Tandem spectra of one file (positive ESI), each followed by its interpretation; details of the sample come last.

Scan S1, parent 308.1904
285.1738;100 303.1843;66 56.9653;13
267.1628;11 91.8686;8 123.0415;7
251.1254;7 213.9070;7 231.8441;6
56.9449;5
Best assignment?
No confident match or formula. tR 453 s.

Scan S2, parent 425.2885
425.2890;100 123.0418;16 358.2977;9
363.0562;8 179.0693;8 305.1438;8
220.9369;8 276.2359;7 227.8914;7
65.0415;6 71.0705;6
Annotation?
Unknown. tR 478 s.

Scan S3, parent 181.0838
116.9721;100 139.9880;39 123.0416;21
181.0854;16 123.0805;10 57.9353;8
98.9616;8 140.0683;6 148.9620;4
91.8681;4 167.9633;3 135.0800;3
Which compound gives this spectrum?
Unassigned. tR 496 s.

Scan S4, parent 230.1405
230.1405;100 [C12H16N5+ precursor] 148.0875;13 [C8H10N3+ loss of C4H6N2] 124.0872;9 [C6H10N3+]
Identity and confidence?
Composition C12H16N5+; not identified further. tR 506 s.

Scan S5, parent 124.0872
124.0872;100 [C6H10N3+ precursor] 83.0607;6 [C4H7N2+ loss of C2H3N] 107.0604;2 [C6H7N2+ loss of NH3]
116.9721;1 84.0559;1 [C3H6N3+ loss of C3H4] 84.0448;1
81.0701;1 95.0857;1
What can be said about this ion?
Composition C6H10N3+; not identified further. Class: Diazines. tR 526 s.

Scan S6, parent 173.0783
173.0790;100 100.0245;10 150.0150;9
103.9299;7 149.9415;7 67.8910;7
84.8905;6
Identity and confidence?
Unknown. tR 531 s.

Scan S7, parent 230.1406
230.1408;100 [C12H16N5+ precursor] 148.0873;14 [C8H10N3+ loss of C4H6N2] 124.0873;8 [C6H10N3+]
58.0658;6 [C3H8N+] 107.0607;4 [C6H7N2+] 111.8563;3
What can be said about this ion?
Composition C12H16N5+; not identified further. tR 536 s.

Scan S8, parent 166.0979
124.0873;100 [C6H10N3+ loss of C2H2O] 166.0976;40 [C8H12N3O+ precursor] 107.0608;18 [C6H7N2+ loss of C2H5NO]
115.9645;16 148.0873;15 [C8H10N3+ loss of H2O] 83.0607;13 [C4H7N2+ loss of C4H5NO]
125.0714;11 [C6H9N2O+ loss of C2H3N] 125.0823;10 116.9723;7
59.0609;4 [C2H7N2+] 84.9603;4 109.1012;4
92.0515;3 127.9879;3
What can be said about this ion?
Ion C8H12N3O+, likely [M+H]+ of C8H11N3O; structure open. tR 549 s.

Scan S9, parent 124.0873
124.0872;100 [C6H10N3+ precursor] 83.0608;6 [C4H7N2+ loss of C2H3N] 107.0607;2 [C6H7N2+ loss of NH3]
84.0562;1 [C3H6N3+ loss of C3H4] 95.0858;1 81.0705;1
67.0547;1 [C5H7+ loss of CH3N3] 97.0652;1
Which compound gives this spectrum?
Composition C6H10N3+; not identified further. tR 586 s.

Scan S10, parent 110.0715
110.0715;100 [C5H8N3+ precursor] 69.0451;6 [C3H5N2+ loss of C2H3N] 67.0546;4
93.0449;4 [C5H5N2+ loss of NH3] 81.0703;3 83.0607;3 [C4H7N2+ loss of HCN]
93.0702;3 79.0547;3 55.0549;2 [C4H7+ loss of CHN3]
82.0655;2 68.0500;2 [C4H6N+ loss of CH2N2] 70.0657;1 [C4H8N+ loss of CN2]
68.0275;1 58.0854;1
Which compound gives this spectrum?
Composition C5H8N3+; not identified further. tR 589 s.

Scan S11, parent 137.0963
137.0963;100 [C9H13O+ precursor] 95.0859;27 [C7H11+ loss of C2H2O] 109.1014;24 [C8H13+ loss of CO]
67.0548;14 [C5H7+ loss of C4H6O] 122.0840;10 123.0803;10 [C8H11O+ loss of CH2]
109.0650;9 [C7H9O+ loss of C2H4] 100.9137;7
Which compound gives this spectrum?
Composition C9H13O+; not identified further. tR 610 s.
Possible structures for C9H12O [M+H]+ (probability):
  1-Phenyl-1-propanol, CCC(O)c1ccccc1 0.16
  other 0.84

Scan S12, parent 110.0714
110.0716;100 [C5H8N3+ precursor] 69.0453;6 [C3H5N2+ loss of C2H3N] 67.0547;4
83.0607;4 [C4H7N2+ loss of HCN] 93.0451;4 [C5H5N2+ loss of NH3] 79.0547;3
93.0703;2 68.0501;2 [C4H6N+ loss of CH2N2] 81.0701;2
82.0653;2 55.0548;2 [C4H7+ loss of CHN3] 70.0654;2 [C4H8N+ loss of CN2]
56.0499;1 [C3H6N+ loss of C2H2N2] 81.0453;1 [C4H5N2+ loss of CH3N] 73.9711;1
Which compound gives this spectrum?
Composition C5H8N3+; not identified further. tR 620 s.

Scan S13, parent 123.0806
123.0806;100 [C8H11O+ precursor] 81.0701;4 [C6H9+ loss of C2H2O] 95.0858;4 [C7H11+ loss of CO]
67.0546;3 [C5H7+ loss of C3H4O] 83.0607;2 82.0653;2
95.0600;1 87.0449;1 57.0703;1 [C4H9+ loss of C4H2O]
Best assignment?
Ion C8H11O+, likely [M+H]+ of C8H10O; structure open. Class: Phenols. tR 625 s.
Possible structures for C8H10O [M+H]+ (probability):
  3,4-Xylenol, Cc1ccc(O)cc1C 0.08
  2,6-Xylenol, Cc1cccc(C)c1O 0.06
  4-Ethylphenol, CCc1ccc(O)cc1 0.05
  2,4-dimethylphenol, Cc1ccc(O)c(C)c1 0.04
  2,3-dimethylphenol, Cc1cccc(O)c1C 0.04
  other 0.73

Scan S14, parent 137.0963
137.0963;100 [C9H13O+ precursor] 95.0858;31 [C7H11+ loss of C2H2O] 109.1013;27 [C8H13+ loss of CO]
122.0730;16 [C8H10O+•] 97.0759;14 81.0703;13 [C6H9+ loss of C3H4O]
122.0842;11
Identity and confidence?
Ion C9H13O+, likely [M+H]+ of C9H12O; structure open. tR 642 s.
Possible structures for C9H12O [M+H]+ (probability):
  Mesitol, Cc1cc(C)c(O)c(C)c1 0.13
  3,4,5-trimethylphenol, Cc1cc(O)cc(C)c1C 0.06
  2,4-Dimethylanisole, COc1ccc(C)cc1C 0.06
  2,3,6-Trimethylphenol, Cc1ccc(C)c(O)c1C 0.06
  2,3,5-trimethylphenol, Cc1cc(C)c(C)c(O)c1 0.05
  other 0.64

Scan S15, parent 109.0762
109.0762;100 [C6H9N2+ precursor] 67.0546;9 [C5H7+ loss of CH2N2] 81.0702;7
82.0654;4 [C5H8N+ loss of HCN] 69.0452;3 [C3H5N2+ loss of C3H4] 79.0546;3
92.0497;2 [C6H6N+ loss of NH3] 68.0500;2 [C4H6N+ loss of C2H3N] 93.0451;2 [C5H5N2+ loss of CH4]
83.0604;2 [C4H7N2+ loss of C2H2]
Which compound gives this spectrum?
Ion C6H9N2+, likely [M+H]+ of C6H8N2; structure open. tR 651 s.
Possible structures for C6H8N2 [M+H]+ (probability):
  2,6-dimethylpyrazine, Cc1cncc(C)n1 0.14
  2,5-dimethylpyrazine, Cc1cnc(C)cn1 0.05
  other 0.81

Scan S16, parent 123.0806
123.0806;100 [C8H11O+ precursor] 81.0702;3 [C6H9+ loss of C2H2O] 67.0547;3 [C5H7+ loss of C3H4O]
83.0607;2 95.0857;2 [C7H11+ loss of CO] 79.0546;1 [C6H7+ loss of C2H4O]
95.0605;1 82.0653;1 107.0605;1
107.0724;1
Annotation?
Ion C8H11O+, likely [M+H]+ of C8H10O; structure open. Class: Phenols. tR 685 s.
Possible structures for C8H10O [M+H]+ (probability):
  3,4-Xylenol, Cc1ccc(O)cc1C 0.08
  2,6-Xylenol, Cc1cccc(C)c1O 0.06
  4-Ethylphenol, CCc1ccc(O)cc1 0.05
  2,4-dimethylphenol, Cc1ccc(O)c(C)c1 0.04
  2,3-dimethylphenol, Cc1cccc(O)c1C 0.04
  other 0.73

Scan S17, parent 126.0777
126.0776;100 [C4H8N5+ precursor] 85.0511;10 84.0560;9 [C3H6N3+ loss of CH2N2]
Identity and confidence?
Composition C4H8N5+; not identified further. tR 690 s.

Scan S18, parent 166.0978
124.0872;100 [C6H10N3+ loss of C2H2O] 166.0975;30 [C8H12N3O+ precursor] 125.0716;11 [C6H9N2O+ loss of C2H3N]
125.0817;9 148.0874;6 [C8H10N3+ loss of H2O] 149.0717;5 [C8H9N2O+ loss of NH3]
83.0608;4 84.0447;3 107.0604;3
Identity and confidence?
Composition C8H12N3O+; not identified further. tR 705 s.

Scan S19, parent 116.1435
116.1436;100 [C7H18N+ precursor] 74.0968;41 [C4H12N+ loss of C3H6] 98.0715;20
72.0561;7 60.0562;4 74.0604;4
56.0500;2 99.0555;1 73.0764;1
72.0812;1
What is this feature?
Ion C7H18N+, likely [M+H]+ of C7H17N; structure open. Class: Organonitrogen compounds. tR 707 s.

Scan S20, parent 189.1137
189.1139;100 [C10H13N4+ precursor] 148.0871;67 [C8H10N3+ loss of C2H3N] 107.0605;62 [C6H7N2+ loss of C4H6N2]
172.0876;7 [C10H10N3+ loss of NH3] 66.0342;6 [C4H4N+] 149.0912;2
Identity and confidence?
Composition C10H13N4+; not identified further. tR 708 s.

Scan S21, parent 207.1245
165.1138;100 [C8H13N4+ loss of C2H2O] 148.0872;71 [C8H10N3+ loss of C2H5NO] 107.0606;55 [C6H7N2+]
124.0871;47 [C6H10N3+ loss of C4H5NO] 207.1232;34 [C10H15N4O+ precursor] 59.0610;33 [C2H7N2+]
166.0979;25 [C8H12N3O+ loss of C2H3N] 83.0607;22 [C4H7N2+] 80.9482;16
190.0977;13 [C10H12N3O+ loss of NH3] 149.0909;7 166.1165;6
58.0657;6 [C3H8N+] 125.0715;6 [C6H9N2O+ loss of C4H6N2] 66.0342;5 [C4H4N+]
115.9643;5 149.0716;5 [C8H9N2O+ loss of C2H6N2] 84.0444;4 [C4H6NO+]
108.0642;3
What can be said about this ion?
Composition C10H15N4O+; not identified further. tR 710 s.

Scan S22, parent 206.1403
148.0871;100 [C8H10N3+ loss of C2H6N2] 165.1138;81 [C8H13N4+ loss of C2H3N] 107.0605;78 [C6H7N2+ loss of C4H9N3]
59.0609;50 [C2H7N2+] 124.0871;40 [C6H10N3+ loss of C4H6N2] 83.0607;23 [C4H7N2+]
166.0981;13 80.9481;12 206.1401;9 [C10H16N5+ precursor]
115.9643;6 189.1136;6 [C10H13N4+ loss of NH3] 58.0657;5 [C3H8N+]
66.0344;4 108.0637;3
Identity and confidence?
Composition C10H16N5+; not identified further. tR 710 s.

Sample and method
Organism: Pseudomonas psychrophila
Acquired on: Q Exactive
Study design: Extracts of Pseudomonas psychrophila isolates from cheese were profiled by untargeted LC-MS/MS. Some cultures were grown with added iron (3 mM Fe), alongside blanks and standard mixes.
Preparation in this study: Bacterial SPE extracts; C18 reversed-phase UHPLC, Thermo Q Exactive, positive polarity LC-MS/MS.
Method: C18 RP, positive, Q Exactive
Dataset: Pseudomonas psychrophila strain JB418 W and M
Keywords: bacteria, cheese culture
